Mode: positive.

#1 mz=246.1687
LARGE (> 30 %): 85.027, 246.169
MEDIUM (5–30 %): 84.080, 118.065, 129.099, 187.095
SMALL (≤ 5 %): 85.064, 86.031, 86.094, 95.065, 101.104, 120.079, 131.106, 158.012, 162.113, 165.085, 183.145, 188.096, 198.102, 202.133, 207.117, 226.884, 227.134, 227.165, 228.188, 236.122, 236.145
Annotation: The ion is C12H24NO4+. Retention time: 145 s.
Peaks:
- 84.080 C5H10N+
- 85.027 C4H5O2+
- 85.064 C5H9O+
- 118.065 C8H8N+
- 120.079 C8H10N+
- 162.113 C7H16NO3+ (C5H8O lost)
- 187.095 C9H15O4+ (C3H9N lost)
- 246.169 C12H24NO4+ (precursor)

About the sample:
Source: Homo sapiens
MS platform: maXis impact HD
Sample: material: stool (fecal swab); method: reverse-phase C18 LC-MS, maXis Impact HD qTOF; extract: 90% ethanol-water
Title: American Gut Phase 1 - Metabolomics
